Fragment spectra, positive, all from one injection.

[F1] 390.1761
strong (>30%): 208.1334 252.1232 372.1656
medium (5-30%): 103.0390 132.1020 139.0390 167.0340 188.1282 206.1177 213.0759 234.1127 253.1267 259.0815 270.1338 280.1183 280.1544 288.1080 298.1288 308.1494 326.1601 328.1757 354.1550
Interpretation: Composition C17H28NO9+; not identified further. Likely class: Carboxylic acids and derivatives. Estimated probability 0.99. RT 2.6 min.
Assigned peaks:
103.0390 = C4H7O3+
132.1020 = C6H14NO2+
139.0390 = C7H7O3+
167.0340 = C8H7O4+
188.1282 = C9H18NO3+
206.1177 = C12H16NO2+ (loss of C5H12O7)
208.1334 = C12H18NO2+ (loss of C5H10O7)
213.0759 = C10H13O5+ (loss of C7H15NO4)
252.1232 = C13H18NO4+ (loss of C4H10O5)
259.0815 = C11H15O7+ (loss of C6H13NO2)
270.1338 = C13H20NO5+ (loss of C4H8O4)
280.1183 = C14H18NO5+ (loss of C3H10O4)
280.1544 = C15H22NO4+ (loss of C2H6O5)
288.1080 = C12H18NO7+ (loss of C5H10O2)
298.1288 = C14H20NO6+ (loss of C3H8O3)
308.1494 = C16H22NO5+ (loss of CH6O4)
326.1601 = C16H24NO6+ (loss of CH2O2 + H2O)
328.1757 = C16H26NO6+ (loss of CH2O3)
354.1550 = C17H24NO7+ (loss of 2 H2O)
372.1656 = C17H26NO8+ (loss of H2O)

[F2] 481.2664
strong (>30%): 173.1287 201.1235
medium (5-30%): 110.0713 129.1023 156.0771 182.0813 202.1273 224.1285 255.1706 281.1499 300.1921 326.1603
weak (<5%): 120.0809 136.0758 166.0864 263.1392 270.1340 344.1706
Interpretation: Ion C23H37N4O7+, likely [M+H]+ of C23H36N4O7; structure open. Likely class: Polypeptides. Estimated probability 0.97. RT 2.5 min.
Candidates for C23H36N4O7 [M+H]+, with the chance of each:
0.06 CCC(C)C(NC(=O)C(N)CO)C(=O)NC(C(=O)NC(Cc1ccc(O)cc1)C(=O)O)C(C)C (in silico)
0.04 CC(C)CC(NC(=O)C(N)CO)C(=O)NC(C(=O)NC(Cc1ccc(O)cc1)C(=O)O)C(C)C (in silico)
0.90 none of these
Assigned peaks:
110.0713 = C5H8N3+
120.0809 = C8H10N+
156.0771 = C6H10N3O2+
173.1287 = C8H17N2O2+
182.0813 = C9H12NO3+
201.1235 = C9H17N2O3+
224.1285 = C12H18NO3+
255.1706 = C13H23N2O3+
281.1499 = C14H21N2O4+
300.1921 = C14H26N3O4+ (loss of C9H11NO3)
326.1603 = C16H24NO6+ (loss of C7H13N3O)

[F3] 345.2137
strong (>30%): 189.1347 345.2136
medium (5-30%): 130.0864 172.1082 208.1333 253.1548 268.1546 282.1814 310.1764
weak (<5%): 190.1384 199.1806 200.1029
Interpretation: Ion formula probably C15H29N4O5+. Estimated probability 0.55. RT 2.6 min.
Assigned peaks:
130.0864 = C6H12NO2+
172.1082 = C7H14N3O2+ (loss of C8H15NO3)
189.1347 = C7H17N4O2+ (loss of C8H12O3)
208.1333 = C12H18NO2+ (loss of C3H11N3O3)
253.1548 = C13H21N2O3+ (loss of C2H8N2O2)
268.1546 = C14H22NO4+ (loss of CH7N3O)
282.1814 = C14H24N3O3+ (loss of CH5NO2)
310.1764 = C15H24N3O4+ (loss of H2O + NH3)
345.2136 = C15H29N4O5+ precursor

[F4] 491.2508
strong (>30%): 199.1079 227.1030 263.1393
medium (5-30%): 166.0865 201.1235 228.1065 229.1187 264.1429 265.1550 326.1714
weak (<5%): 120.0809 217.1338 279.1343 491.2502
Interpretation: Ion C24H35N4O7+, likely [M+H]+ of C24H34N4O7; structure open. Estimated probability 0.98. RT 2.6 min.
Candidates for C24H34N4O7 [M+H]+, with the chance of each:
0.13 CC(C)C(NC(=O)C(CCC(=O)O)NC(=O)C1CCCN1)C(=O)NC(Cc1ccccc1)C(=O)O (in silico)
0.87 none of these
Assigned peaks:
166.0865 = C9H12NO2+
199.1079 = C9H15N2O3+
201.1235 = C9H17N2O3+
227.1030 = C10H15N2O4+
229.1187 = C10H17N2O4+
263.1393 = C14H19N2O3+
265.1550 = C14H21N2O3+
326.1714 = C15H24N3O5+ (loss of C9H11NO2)
491.2502 = C24H35N4O7+ precursor

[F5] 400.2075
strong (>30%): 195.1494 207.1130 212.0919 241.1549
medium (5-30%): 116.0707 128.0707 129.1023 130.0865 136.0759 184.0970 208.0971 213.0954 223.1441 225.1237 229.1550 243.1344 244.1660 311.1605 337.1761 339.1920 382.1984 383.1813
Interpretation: Ion C18H30N3O7+, likely [M+H]+ of C18H29N3O7; structure open. Estimated probability 0.83. RT 2.7 min.
Assigned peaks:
116.0707 = C5H10NO2+
128.0707 = C6H10NO2+
130.0865 = C6H12NO2+
136.0759 = C8H10NO+
184.0970 = C9H14NO3+
195.1494 = C11H19N2O+
207.1130 = C11H15N2O2+ (loss of C7H15NO5)
208.0971 = C11H14NO3+ (loss of C7H16N2O4)
212.0919 = C10H14NO4+ (loss of C8H16N2O3)
223.1441 = C12H19N2O2+ (loss of C6H11NO5)
225.1237 = C11H17N2O3+ (loss of C7H13NO4)
229.1550 = C11H21N2O3+ (loss of C7H9NO4)
241.1549 = C12H21N2O3+ (loss of C6H9NO4)
243.1344 = C11H19N2O4+ (loss of C7H11NO3)
244.1660 = C11H22N3O3+ (loss of C7H8O4)
311.1605 = C15H23N2O5+ (loss of C3H7NO2)
337.1761 = C17H25N2O5+ (loss of CH5NO2)
339.1920 = C17H27N2O5+ (loss of CH3NO2)
382.1984 = C18H28N3O6+ (loss of H2O)
383.1813 = C18H27N2O7+ (loss of NH3)

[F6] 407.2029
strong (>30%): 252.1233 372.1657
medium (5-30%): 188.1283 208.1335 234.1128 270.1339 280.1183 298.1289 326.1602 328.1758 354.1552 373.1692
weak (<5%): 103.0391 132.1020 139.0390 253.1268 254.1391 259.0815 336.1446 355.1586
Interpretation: Composition C17H31N2O9+; not identified further. This ion alone may not settle the call. Estimated probability 0.92. RT 2.7 min.
Assigned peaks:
188.1283 = C9H18NO3+
208.1335 = C12H18NO2+ (loss of C5H13NO7)
254.1391 = C13H20NO4+ (loss of C4H11NO5)
270.1339 = C13H20NO5+ (loss of C4H11NO4)
280.1183 = C14H18NO5+ (loss of C3H13NO4)
298.1289 = C14H20NO6+ (loss of C3H11NO3)
326.1602 = C16H24NO6+ (loss of CH7NO3)
328.1758 = C16H26NO6+ (loss of CH5NO3)
354.1552 = C17H24NO7+ (loss of 2 H2O + NH3)
372.1657 = C17H26NO8+ (loss of H2O + NH3)

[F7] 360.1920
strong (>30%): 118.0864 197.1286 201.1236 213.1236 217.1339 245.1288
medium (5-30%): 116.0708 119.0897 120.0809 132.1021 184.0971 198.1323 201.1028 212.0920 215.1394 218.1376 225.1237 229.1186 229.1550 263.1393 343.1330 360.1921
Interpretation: Composition C19H26N3O4+; not identified further. Likely class: Polypeptides. Estimated probability 1.00. RT 2.7 min.
Assigned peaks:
116.0708 = C5H10NO2+
118.0864 = C5H12NO2+
120.0809 = C8H10N+
132.1021 = C6H14NO2+
184.0971 = C9H14NO3+ (loss of C10H12N2O)
197.1286 = C10H17N2O2+ (loss of C9H9NO2)
201.1028 = C12H13N2O+ (loss of C7H13NO3)
201.1236 = C9H17N2O3+ (loss of C10H9NO)
212.0920 = C10H14NO4+ (loss of C9H12N2)
213.1236 = C10H17N2O3+ (loss of C9H9NO)
215.1394 = C10H19N2O3+ (loss of C9H7NO)
217.1339 = C13H17N2O+ (loss of C6H9NO3)
225.1237 = C11H17N2O3+ (loss of C8H9NO)
229.1186 = C10H17N2O4+ (loss of C9H9N)
229.1550 = C11H21N2O3+ (loss of C8H5NO)
245.1288 = C14H17N2O2+ (loss of C5H9NO2)
263.1393 = C14H19N2O3+ (loss of C5H7NO)
360.1921 = C19H26N3O4+ precursor

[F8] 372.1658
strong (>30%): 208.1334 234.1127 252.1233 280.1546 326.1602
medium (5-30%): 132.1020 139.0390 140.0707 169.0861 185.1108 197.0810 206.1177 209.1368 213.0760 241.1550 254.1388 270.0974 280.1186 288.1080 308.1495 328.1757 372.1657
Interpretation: Composition C17H26NO8+; not identified further. Likely class: Carboxylic acids and derivatives. Estimated probability 0.99. RT 2.7 min.
Assigned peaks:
132.1020 = C6H14NO2+
139.0390 = C7H7O3+
140.0707 = C7H10NO2+
169.0861 = C9H13O3+
197.0810 = C10H13O4+ (loss of C7H13NO4)
206.1177 = C12H16NO2+ (loss of C5H10O6)
208.1334 = C12H18NO2+ (loss of C5H8O6)
213.0760 = C10H13O5+ (loss of C7H13NO3)
234.1127 = C13H16NO3+ (loss of C4H10O5)
252.1233 = C13H18NO4+ (loss of C4H8O4)
254.1388 = C13H20NO4+ (loss of C4H6O4)
270.0974 = C12H16NO6+ (loss of C5H10O2)
280.1186 = C14H18NO5+ (loss of C3H8O3)
280.1546 = C15H22NO4+ (loss of C2H4O4)
288.1080 = C12H18NO7+ (loss of C5H8O)
308.1495 = C16H22NO5+ (loss of CH2O2 + H2O)
326.1602 = C16H24NO6+ (loss of CH2O2)
328.1757 = C16H26NO6+ (loss of CO2)
372.1657 = C17H26NO8+ precursor

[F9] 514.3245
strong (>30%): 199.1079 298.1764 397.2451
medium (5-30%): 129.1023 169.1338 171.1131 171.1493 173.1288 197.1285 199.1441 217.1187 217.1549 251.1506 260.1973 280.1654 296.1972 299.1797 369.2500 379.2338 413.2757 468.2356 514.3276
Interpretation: Ion C24H44N5O7+, likely [M+H]+ of C24H43N5O7; structure open. Likely class: Polypeptides. Estimated probability 0.96. RT 2.4 min.
Candidates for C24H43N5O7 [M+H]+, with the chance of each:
0.11 CC(C)C(NC(=O)C(NC(=O)C(NC(=O)C1CCCN1C(=O)C(N)C(C)O)C(C)C)C(C)C)C(=O)O (in silico)
0.89 none of these
Assigned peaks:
169.1338 = C9H17N2O+
171.1131 = C8H15N2O2+
171.1493 = C9H19N2O+
173.1288 = C8H17N2O2+
197.1285 = C10H17N2O2+
199.1079 = C9H15N2O3+
199.1441 = C10H19N2O2+
217.1187 = C9H17N2O4+
217.1549 = C10H21N2O3+
251.1506 = C12H19N4O2+
260.1973 = C12H26N3O3+
280.1654 = C14H22N3O3+
296.1972 = C15H26N3O3+
298.1764 = C14H24N3O4+
369.2500 = C18H33N4O4+ (loss of C6H11NO3)
379.2338 = C19H31N4O4+ (loss of C5H13NO3)
397.2451 = C19H33N4O5+ (loss of C5H11NO2)
413.2757 = C20H37N4O5+ (loss of C4H7NO2)
514.3276 = C24H44N5O7+ precursor

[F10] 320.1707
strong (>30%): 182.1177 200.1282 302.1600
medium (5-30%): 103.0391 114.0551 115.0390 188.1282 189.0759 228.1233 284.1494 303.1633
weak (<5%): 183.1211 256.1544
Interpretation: Ion C14H26NO7+, likely [M+H]+ of C14H25NO7; structure open. Likely class: Carboxylic acids and derivatives. Estimated probability 1.00. RT 2.6 min.
Assigned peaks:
103.0391 = C4H7O3+
114.0551 = C5H8NO2+
115.0390 = C5H7O3+
182.1177 = C10H16NO2+ (loss of C4H10O5)
188.1282 = C9H18NO3+ (loss of C5H8O4)
189.0759 = C8H13O5+ (loss of C6H13NO2)
200.1282 = C10H18NO3+ (loss of C4H8O4)
228.1233 = C11H18NO4+ (loss of C3H8O3)
256.1544 = C13H22NO4+ (loss of CH2O2 + H2O)
284.1494 = C14H22NO5+ (loss of 2 H2O)
302.1600 = C14H24NO6+ (loss of H2O)

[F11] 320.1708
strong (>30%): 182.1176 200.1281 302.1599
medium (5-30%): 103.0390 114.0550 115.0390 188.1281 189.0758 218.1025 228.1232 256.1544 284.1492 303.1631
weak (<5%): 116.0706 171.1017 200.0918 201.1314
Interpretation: Ion C14H26NO7+, likely [M+H]+ of C14H25NO7; structure open. Likely class: Carboxylic acids and derivatives. Estimated probability 0.99. RT 2.5 min.
Assigned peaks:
103.0390 = C4H7O3+
114.0550 = C5H8NO2+
115.0390 = C5H7O3+
182.1176 = C10H16NO2+ (loss of C4H10O5)
188.1281 = C9H18NO3+ (loss of C5H8O4)
189.0758 = C8H13O5+ (loss of C6H13NO2)
200.0918 = C9H14NO4+ (loss of C5H12O3)
200.1281 = C10H18NO3+ (loss of C4H8O4)
218.1025 = C9H16NO5+ (loss of C5H10O2)
228.1232 = C11H18NO4+ (loss of C3H8O3)
256.1544 = C13H22NO4+ (loss of CH2O2 + H2O)
284.1492 = C14H22NO5+ (loss of 2 H2O)
302.1599 = C14H24NO6+ (loss of H2O)

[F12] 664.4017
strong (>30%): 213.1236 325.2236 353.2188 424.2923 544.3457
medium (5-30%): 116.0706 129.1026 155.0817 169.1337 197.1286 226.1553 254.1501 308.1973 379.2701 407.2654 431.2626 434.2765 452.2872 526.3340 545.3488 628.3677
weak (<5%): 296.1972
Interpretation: Ion C32H54N7O8+, likely [M+H]+ of C32H53N7O8; structure open. Likely class: Polypeptides. Estimated probability 0.97. RT 2.6 min.
Assigned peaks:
116.0706 = C5H10NO2+
155.0817 = C7H11N2O2+
169.1337 = C9H17N2O+
197.1286 = C10H17N2O2+
213.1236 = C10H17N2O3+
226.1553 = C11H20N3O2+
254.1501 = C12H20N3O3+
296.1972 = C15H26N3O3+
308.1973 = C16H26N3O3+
452.2872 = C22H38N5O5+
526.3340 = C24H44N7O6+ (loss of C8H10O2)
544.3457 = C24H46N7O7+ (loss of C8H8O)

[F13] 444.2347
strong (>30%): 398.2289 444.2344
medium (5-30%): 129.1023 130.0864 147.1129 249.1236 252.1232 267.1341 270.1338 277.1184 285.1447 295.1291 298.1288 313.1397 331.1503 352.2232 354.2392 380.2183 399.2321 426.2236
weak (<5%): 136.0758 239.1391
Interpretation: Ion C20H34N3O8+, likely [M+H]+ of C20H33N3O8; structure open. Likely class: Carboxylic acids and derivatives. Estimated probability 0.93. RT 2.4 min.
Assigned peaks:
130.0864 = C6H12NO2+
147.1129 = C6H15N2O2+
249.1236 = C13H17N2O3+ (loss of C7H17NO5)
252.1232 = C13H18NO4+ (loss of C7H16N2O4)
267.1341 = C13H19N2O4+ (loss of C7H15NO4)
270.1338 = C13H20NO5+ (loss of C7H14N2O3)
285.1447 = C13H21N2O5+ (loss of C7H13NO3)
295.1291 = C14H19N2O5+ (loss of C6H15NO3)
298.1288 = C14H20NO6+ (loss of C6H14N2O2)
313.1397 = C14H21N2O6+ (loss of C6H13NO2)
331.1503 = C14H23N2O7+ (loss of C6H11NO)
352.2232 = C18H30N3O4+ (loss of C2H4O4)
354.2392 = C18H32N3O4+ (loss of C2H2O4)
380.2183 = C19H30N3O5+ (loss of CH2O2 + H2O)
398.2289 = C19H32N3O6+ (loss of CH2O2)
426.2236 = C20H32N3O7+ (loss of H2O)
444.2344 = C20H34N3O8+ precursor

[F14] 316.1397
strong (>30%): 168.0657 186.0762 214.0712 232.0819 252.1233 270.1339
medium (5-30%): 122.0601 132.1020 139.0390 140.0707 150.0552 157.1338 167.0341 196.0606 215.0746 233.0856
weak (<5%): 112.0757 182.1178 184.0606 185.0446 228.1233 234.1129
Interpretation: Ion C14H22NO7+, likely [M+H]+ of C14H21NO7; structure open. Likely class: Carboxylic acids and derivatives. Estimated probability 0.93. RT 2.6 min.
Assigned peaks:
122.0601 = C7H8NO+ (loss of C7H14O6)
132.1020 = C6H14NO2+ (loss of C8H8O5)
139.0390 = C7H7O3+ (loss of C7H15NO4)
140.0707 = C7H10NO2+ (loss of C7H12O5)
150.0552 = C8H8NO2+ (loss of C6H14O5)
167.0341 = C8H7O4+ (loss of C6H15NO3)
168.0657 = C8H10NO3+ (loss of C6H12O4)
182.1178 = C10H16NO2+ (loss of C4H6O5)
184.0606 = C8H10NO4+ (loss of C6H12O3)
185.0446 = C8H9O5+ (loss of C6H13NO2)
186.0762 = C8H12NO4+ (loss of C6H10O3)
196.0606 = C9H10NO4+ (loss of C5H12O3)
214.0712 = C9H12NO5+ (loss of C5H10O2)
228.1233 = C11H18NO4+ (loss of C3H4O3)
232.0819 = C9H14NO6+ (loss of C5H8O)
252.1233 = C13H18NO4+ (loss of CH2O2 + H2O)
270.1339 = C13H20NO5+ (loss of CH2O2)

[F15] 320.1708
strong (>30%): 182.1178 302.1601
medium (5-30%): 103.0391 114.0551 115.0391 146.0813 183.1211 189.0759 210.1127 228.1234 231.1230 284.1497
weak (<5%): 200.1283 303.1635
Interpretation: Ion C14H26NO7+, likely [M+H]+ of C14H25NO7; structure open. Likely class: Carboxylic acids and derivatives. Estimated probability 0.98. RT 2.6 min.
Assigned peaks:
103.0391 = C4H7O3+
114.0551 = C5H8NO2+
115.0391 = C5H7O3+
146.0813 = C6H12NO3+ (loss of C8H14O4)
182.1178 = C10H16NO2+ (loss of C4H10O5)
189.0759 = C8H13O5+ (loss of C6H13NO2)
200.1283 = C10H18NO3+ (loss of C4H8O4)
210.1127 = C11H16NO3+ (loss of C3H10O4)
228.1234 = C11H18NO4+ (loss of C3H8O3)
231.1230 = C11H19O5+ (loss of C3H7NO2)
284.1497 = C14H22NO5+ (loss of 2 H2O)
302.1601 = C14H24NO6+ (loss of H2O)

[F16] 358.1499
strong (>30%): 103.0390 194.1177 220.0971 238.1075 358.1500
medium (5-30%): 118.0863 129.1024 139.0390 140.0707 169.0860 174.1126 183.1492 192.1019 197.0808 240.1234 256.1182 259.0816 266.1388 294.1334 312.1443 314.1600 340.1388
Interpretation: Composition C16H24NO8+; not identified further. Estimated probability 1.00. RT 2.3 min.
Assigned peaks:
103.0390 = C4H7O3+
118.0863 = C5H12NO2+
139.0390 = C7H7O3+
140.0707 = C7H10NO2+
169.0860 = C9H13O3+ (loss of C7H11NO5)
174.1126 = C8H16NO3+ (loss of C8H8O5)
192.1019 = C11H14NO2+ (loss of C5H10O6)
194.1177 = C11H16NO2+ (loss of C5H8O6)
197.0808 = C10H13O4+ (loss of C6H11NO4)
220.0971 = C12H14NO3+ (loss of C4H10O5)
238.1075 = C12H16NO4+ (loss of C4H8O4)
240.1234 = C12H18NO4+ (loss of C4H6O4)
256.1182 = C12H18NO5+ (loss of C4H6O3)
259.0816 = C11H15O7+ (loss of C5H9NO)
266.1388 = C14H20NO4+ (loss of C2H4O4)
294.1334 = C15H20NO5+ (loss of CH2O2 + H2O)
312.1443 = C15H22NO6+ (loss of CH2O2)
314.1600 = C15H24NO6+ (loss of CO2)
340.1388 = C16H22NO7+ (loss of H2O)
358.1500 = C16H24NO8+ precursor

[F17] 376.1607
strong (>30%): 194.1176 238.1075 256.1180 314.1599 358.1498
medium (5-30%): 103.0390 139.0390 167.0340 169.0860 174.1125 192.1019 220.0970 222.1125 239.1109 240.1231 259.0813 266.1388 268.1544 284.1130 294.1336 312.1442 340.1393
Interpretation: Composition C16H26NO9+; not identified further. Likely class: Carboxylic acids and derivatives. Estimated probability 0.99. RT 2.3 min.
Assigned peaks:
103.0390 = C4H7O3+
139.0390 = C7H7O3+
167.0340 = C8H7O4+
169.0860 = C9H13O3+
174.1125 = C8H16NO3+
192.1019 = C11H14NO2+ (loss of C5H12O7)
194.1176 = C11H16NO2+ (loss of C5H10O7)
222.1125 = C12H16NO3+ (loss of C4H10O6)
238.1075 = C12H16NO4+ (loss of C4H10O5)
240.1231 = C12H18NO4+ (loss of C4H8O5)
256.1180 = C12H18NO5+ (loss of C4H8O4)
259.0813 = C11H15O7+ (loss of C5H11NO2)
266.1388 = C14H20NO4+ (loss of C2H6O5)
268.1544 = C14H22NO4+ (loss of C2H4O5)
284.1130 = C13H18NO6+ (loss of C3H8O3)
294.1336 = C15H20NO5+ (loss of CH6O4)
312.1442 = C15H22NO6+ (loss of CH2O2 + H2O)
314.1599 = C15H24NO6+ (loss of CH2O3)
340.1393 = C16H22NO7+ (loss of 2 H2O)
358.1498 = C16H24NO8+ (loss of H2O)

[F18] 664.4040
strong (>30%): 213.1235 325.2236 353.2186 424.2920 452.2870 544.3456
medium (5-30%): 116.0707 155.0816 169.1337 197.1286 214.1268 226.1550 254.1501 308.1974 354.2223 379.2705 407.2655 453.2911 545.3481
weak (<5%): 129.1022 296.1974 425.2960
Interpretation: Ion C32H54N7O8+, likely [M+H]+ of C32H53N7O8; structure open. Likely class: Polypeptides. Estimated probability 0.97. RT 2.6 min.
Assigned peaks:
116.0707 = C5H10NO2+
155.0816 = C7H11N2O2+
169.1337 = C9H17N2O+
197.1286 = C10H17N2O2+
213.1235 = C10H17N2O3+
226.1550 = C11H20N3O2+
254.1501 = C12H20N3O3+
296.1974 = C15H26N3O3+
308.1974 = C16H26N3O3+
452.2870 = C22H38N5O5+
544.3456 = C24H46N7O7+ (loss of C8H8O)

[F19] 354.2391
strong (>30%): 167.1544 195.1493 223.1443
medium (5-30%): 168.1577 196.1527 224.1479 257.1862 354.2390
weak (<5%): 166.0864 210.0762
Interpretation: Ion C18H32N3O4+, likely [M+H]+ of C18H31N3O4; structure open. Likely class: Carboxylic acids and derivatives. Estimated probability 0.92. RT 2.7 min.
Assigned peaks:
167.1544 = C10H19N2+ (loss of C8H13NO4)
195.1493 = C11H19N2O+ (loss of C7H13NO3)
210.0762 = C10H12NO4+ (loss of C8H20N2)
223.1443 = C12H19N2O2+ (loss of C6H13NO2)
257.1862 = C13H25N2O3+ (loss of C5H7NO)
354.2390 = C18H32N3O4+ precursor

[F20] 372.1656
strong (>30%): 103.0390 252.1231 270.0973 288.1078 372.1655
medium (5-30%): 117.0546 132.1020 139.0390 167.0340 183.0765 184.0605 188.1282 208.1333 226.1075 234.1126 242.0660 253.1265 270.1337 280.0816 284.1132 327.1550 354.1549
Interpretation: Ion formula probably C17H26NO8+. Estimated probability 0.81. RT 2.5 min.
Assigned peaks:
103.0390 = C4H7O3+
117.0546 = C5H9O3+
132.1020 = C6H14NO2+
139.0390 = C7H7O3+
167.0340 = C8H7O4+
184.0605 = C8H10NO4+ (loss of C9H16O4)
188.1282 = C9H18NO3+ (loss of C8H8O5)
208.1333 = C12H18NO2+ (loss of C5H8O6)
226.1075 = C11H16NO4+ (loss of C6H10O4)
234.1126 = C13H16NO3+ (loss of C4H10O5)
242.0660 = C10H12NO6+ (loss of C7H14O2)
252.1231 = C13H18NO4+ (loss of C4H8O4)
270.0973 = C12H16NO6+ (loss of C5H10O2)
270.1337 = C13H20NO5+ (loss of C4H6O3)
284.1132 = C13H18NO6+ (loss of C4H8O2)
288.1078 = C12H18NO7+ (loss of C5H8O)
354.1549 = C17H24NO7+ (loss of H2O)
372.1655 = C17H26NO8+ precursor

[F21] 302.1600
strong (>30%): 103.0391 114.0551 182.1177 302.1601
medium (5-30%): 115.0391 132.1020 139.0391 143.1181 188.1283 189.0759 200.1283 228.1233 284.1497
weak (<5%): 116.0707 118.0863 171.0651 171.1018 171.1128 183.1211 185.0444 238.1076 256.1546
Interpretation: Ion formula probably C14H24NO6+. Estimated probability 0.76. RT 2.6 min.
Assigned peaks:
103.0391 = C4H7O3+ (loss of C10H17NO3)
114.0551 = C5H8NO2+ (loss of C9H16O4)
115.0391 = C5H7O3+ (loss of C9H17NO3)
118.0863 = C5H12NO2+ (loss of C9H12O4)
132.1020 = C6H14NO2+ (loss of C8H10O4)
139.0391 = C7H7O3+ (loss of C7H17NO3)
171.1018 = C9H15O3+ (loss of C5H9NO3)
182.1177 = C10H16NO2+ (loss of C4H8O4)
188.1283 = C9H18NO3+ (loss of C5H6O3)
189.0759 = C8H13O5+ (loss of C6H11NO)
200.1283 = C10H18NO3+ (loss of C4H6O3)
228.1233 = C11H18NO4+ (loss of C3H6O2)
238.1076 = C12H16NO4+ (loss of C2H8O2)
256.1546 = C13H22NO4+ (loss of CH2O2)
284.1497 = C14H22NO5+ (loss of H2O)
302.1601 = C14H24NO6+ precursor

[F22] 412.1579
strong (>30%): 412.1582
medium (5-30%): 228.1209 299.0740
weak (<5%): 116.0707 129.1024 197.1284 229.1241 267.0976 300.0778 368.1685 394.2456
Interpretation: Ion C17H27NNaO9+, likely [M+Na]+ of C17H27NO9; structure open. Likely class: Carboxylic acids and derivatives. This ion alone may not settle the call. Estimated probability 0.91. RT 2.7 min.
Assigned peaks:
228.1209 = C9H19NNaO4+ (loss of C8H8O5)
299.0740 = C11H16NaO8+ (loss of C6H11NO)
368.1685 = C16H27NNaO7+ (loss of CO2)
412.1582 = C17H27NNaO9+ precursor

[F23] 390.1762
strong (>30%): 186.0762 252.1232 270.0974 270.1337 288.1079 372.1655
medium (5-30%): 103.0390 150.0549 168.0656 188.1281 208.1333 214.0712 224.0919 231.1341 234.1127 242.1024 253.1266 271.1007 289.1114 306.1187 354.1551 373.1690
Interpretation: Composition C17H28NO9+; not identified further. Likely class: Carboxylic acids and derivatives. Estimated probability 1.00. RT 2.5 min.
Assigned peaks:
103.0390 = C4H7O3+
150.0549 = C8H8NO2+
168.0656 = C8H10NO3+
186.0762 = C8H12NO4+
188.1281 = C9H18NO3+
208.1333 = C12H18NO2+ (loss of C5H10O7)
214.0712 = C9H12NO5+ (loss of C8H16O4)
224.0919 = C11H14NO4+ (loss of C6H14O5)
242.1024 = C11H16NO5+ (loss of C6H12O4)
252.1232 = C13H18NO4+ (loss of C4H10O5)
270.0974 = C12H16NO6+ (loss of C5H12O3)
270.1337 = C13H20NO5+ (loss of C4H8O4)
288.1079 = C12H18NO7+ (loss of C5H10O2)
306.1187 = C12H20NO8+ (loss of C5H8O)
354.1551 = C17H24NO7+ (loss of 2 H2O)
372.1655 = C17H26NO8+ (loss of H2O)

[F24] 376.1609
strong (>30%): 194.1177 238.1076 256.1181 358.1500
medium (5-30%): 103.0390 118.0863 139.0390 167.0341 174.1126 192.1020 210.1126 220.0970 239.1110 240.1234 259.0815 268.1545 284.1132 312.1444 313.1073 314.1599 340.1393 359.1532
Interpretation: Composition C16H26NO9+; not identified further. Likely class: Carboxylic acids and derivatives. Estimated probability 0.99. RT 2.4 min.
Assigned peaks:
103.0390 = C4H7O3+
118.0863 = C5H12NO2+
139.0390 = C7H7O3+
167.0341 = C8H7O4+
174.1126 = C8H16NO3+
192.1020 = C11H14NO2+ (loss of C5H12O7)
194.1177 = C11H16NO2+ (loss of C5H10O7)
210.1126 = C11H16NO3+ (loss of C5H10O6)
238.1076 = C12H16NO4+ (loss of C4H10O5)
240.1234 = C12H18NO4+ (loss of C4H8O5)
256.1181 = C12H18NO5+ (loss of C4H8O4)
259.0815 = C11H15O7+ (loss of C5H11NO2)
268.1545 = C14H22NO4+ (loss of C2H4O5)
284.1132 = C13H18NO6+ (loss of C3H8O3)
312.1444 = C15H22NO6+ (loss of CH2O2 + H2O)
314.1599 = C15H24NO6+ (loss of CH2O3)
340.1393 = C16H22NO7+ (loss of 2 H2O)
358.1500 = C16H24NO8+ (loss of H2O)

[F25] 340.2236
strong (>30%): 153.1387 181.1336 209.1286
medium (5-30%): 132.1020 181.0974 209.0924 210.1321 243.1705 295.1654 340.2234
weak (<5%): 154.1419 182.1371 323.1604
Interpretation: Ion C17H30N3O4+, likely [M+H]+ of C17H29N3O4; structure open. Estimated probability 0.98. RT 2.4 min.
Assigned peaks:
132.1020 = C6H14NO2+
153.1387 = C9H17N2+ (loss of C8H13NO4)
181.0974 = C9H13N2O2+ (loss of C8H17NO2)
181.1336 = C10H17N2O+ (loss of C7H13NO3)
209.0924 = C10H13N2O3+ (loss of C7H17NO)
209.1286 = C11H17N2O2+ (loss of C6H13NO2)
243.1705 = C12H23N2O3+ (loss of C5H7NO)
295.1654 = C15H23N2O4+ (loss of C2H7N)
340.2234 = C17H30N3O4+ precursor

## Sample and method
Organism or sample type: Pseudomonas sp. OK266
Acquired on: Q Exactive
Study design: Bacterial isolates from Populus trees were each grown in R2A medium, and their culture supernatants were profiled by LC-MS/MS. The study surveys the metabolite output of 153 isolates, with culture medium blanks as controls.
Run details: medium: R2A; material: culture supernatant; strain: Pseudomonas sp. OK266; method: C18 reverse phase, positive mode, Q Exactive; extract: methanol-water (1:1)
Data set: Populus trees 153 microbial isolates
Accession: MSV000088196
